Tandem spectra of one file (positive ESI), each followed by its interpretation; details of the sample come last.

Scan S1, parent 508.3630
m/z 472.349|102; 247.915|62; 118.086|135 (C5H12NO2+); 101.060|62 (C5H9O2+); 100.076|1000 (C5H10NO+); 86.119|52; 79.054|57 (C6H7+).
Annotation: Composition C29H50NO6+; not identified further. Likely class: Steroids and steroid derivatives. Elutes at 256 s.

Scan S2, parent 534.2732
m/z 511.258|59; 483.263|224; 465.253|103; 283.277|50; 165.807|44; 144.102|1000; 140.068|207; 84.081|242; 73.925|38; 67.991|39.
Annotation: Unassigned. Elutes at 267 s.

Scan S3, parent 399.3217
m/z 399.323|93 (C22H43N2O4+ (precursor)); 382.315|75; 381.312|327 (C22H41N2O3+ (loss of H2O)); 364.308|128 (C22H40N2O2+•); 363.301|802 (C22H39N2O2+ (loss of 2 H2O)); 334.274|152 (C21H36NO2+ (loss of CH7NO2)); 316.263|162 (C21H34NO+ (loss of CH9NO3)); 259.206|34; 231.210|79; 161.133|87 (C12H17+); 159.117|40 (C12H15+); 149.133|94 (C11H17+); 147.117|73 (C11H15+); 135.117|78 (C10H15+); 133.102|70 (C10H13+); 121.101|88 (C9H13+); 119.086|88 (C9H11+); 109.101|151 (C8H13+); 107.086|42 (C8H11+); 105.070|41 (C8H9+); 95.086|251 (C7H11+); 93.070|40 (C7H9+); 88.076|85 (C4H10NO+); 87.092|43 (C4H11N2+); 81.070|115 (C6H9+); 70.066|1000 (C4H8N+); 67.055|99 (C5H7+); 58.066|205 (C3H8N+).
Annotation: C22H43N2O4+; most likely C22H42N2O4 as [M+H]+. No structure assigned. Elutes at 271 s.

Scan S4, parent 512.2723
m/z 512.273|1000 (C26H39N3NaO6+ (precursor)); 426.998|10; 416.223|35; 415.221|360; 397.209|22 (C21H30N2NaO4+); 370.219|13; 369.216|195; 303.139|16; 302.169|12; 302.136|277; 302.102|15; 284.126|15; 283.141|59 (C15H20N2NaO2+); 256.131|107; 251.138|17; 234.149|10; 189.052|80 (C9H10NaO3+); 154.084|38 (C6H13NNaO2+); 138.052|97 (C5H9NNaO2+); 86.097|49 (C5H12N+); 51.012|6.
Annotation: C26H39N3NaO6+; most likely C26H39N3O6 as [M+Na]+. No structure assigned. Likely class: Carboxylic acids and derivatives. Elutes at 272 s.

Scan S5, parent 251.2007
m/z 251.201|750 (C16H27O2+ (precursor)); 233.190|305 (C16H25O+ (loss of H2O)); 215.179|94 (C16H23+ (loss of 2 H2O)); 176.938|67; 173.133|78 (C13H17+ (loss of C3H10O2)); 151.112|82 (C10H15O+); 135.117|120 (C10H15+); 133.101|66 (C10H13+); 123.117|357 (C9H15+); 121.101|320 (C9H13+); 109.101|669 (C8H13+); 107.086|55 (C8H11+); 97.101|75 (C7H13+); 97.029|67 (C5H5O2+); 95.086|1000 (C7H11+); 93.070|96 (C7H9+); 91.054|60 (C7H7+); 81.070|826 (C6H9+); 79.054|61 (C6H7+); 69.070|136 (C5H9+); 67.055|337 (C5H7+); 55.979|51; 55.055|54 (C4H7+); 52.078|49.
Annotation: Composition C16H27O2+; not identified further. Likely class: Fatty Acyls. Elutes at 282 s.

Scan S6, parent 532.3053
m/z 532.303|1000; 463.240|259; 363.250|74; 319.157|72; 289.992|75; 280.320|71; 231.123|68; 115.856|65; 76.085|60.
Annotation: No confident match or formula. Elutes at 287 s.

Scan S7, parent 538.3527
m/z 501.478|61; 339.268|248 (C24H35O+); 321.257|115 (C24H33+); 283.168|62; 229.157|69; 199.149|57 (C15H19+); 182.081|1000 (C9H12NO3+); 166.086|249 (C9H12NO2+); 165.055|408 (C9H9O3+); 163.114|64; 159.117|75 (C12H15+); 147.117|76 (C11H15+); 136.075|461 (C8H10NO+); 133.101|79 (C10H13+); 120.081|266 (C8H10N+); 95.086|65 (C7H11+); 81.070|82 (C6H9+).
Annotation: Composition C33H48NO5+; not identified further. Elutes at 289 s.

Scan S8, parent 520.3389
m/z 448.787|60; 337.253|85 (C24H33O+); 319.244|222 (C24H31+); 208.989|64; 182.081|430 (C9H12NO3+); 177.127|65 (C12H17O+); 175.113|54 (C12H15O+); 173.133|68 (C13H17+); 166.086|1000 (C9H12NO2+); 165.056|267 (C9H9O3+); 161.133|131 (C12H17+); 159.118|67 (C12H15+); 147.117|111 (C11H15+); 145.102|96 (C11H13+); 140.068|92; 136.076|332 (C8H10NO+); 133.102|90 (C10H13+); 120.081|996 (C8H10N+); 107.086|68 (C8H11+); 105.071|64 (C8H9+); 95.086|60 (C7H11+); 81.070|202 (C6H9+); 75.027|61; 69.966|47.
Annotation: C33H46NO4+; most likely C33H49NO6 as [M+H-2H2O]+. No structure assigned. Likely class: Steroids and steroid derivatives. Elutes at 290 s.
Possible structures for C33H49NO6 [M+H-2H2O]+ (probability): 0.16 Tyr-HDCA, CC(CCC(=O)NC(Cc1ccc(O)cc1)C(=O)O)C1CCC2C3CC(O)C4CC(O)CCC4(C)C3CCC12C (in silico) | 0.84 none of these

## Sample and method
Organism or sample type: Rattus norvegicus
Acquired on: Q Exactive
Preparation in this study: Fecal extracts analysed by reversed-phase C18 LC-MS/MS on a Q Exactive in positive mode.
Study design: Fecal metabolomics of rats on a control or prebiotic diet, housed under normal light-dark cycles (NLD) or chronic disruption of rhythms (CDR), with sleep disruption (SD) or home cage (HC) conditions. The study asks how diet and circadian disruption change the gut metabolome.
Treatment: prebiotic diet
Material: feces
Study: ONR Primary - Rat - fecal
MassIVE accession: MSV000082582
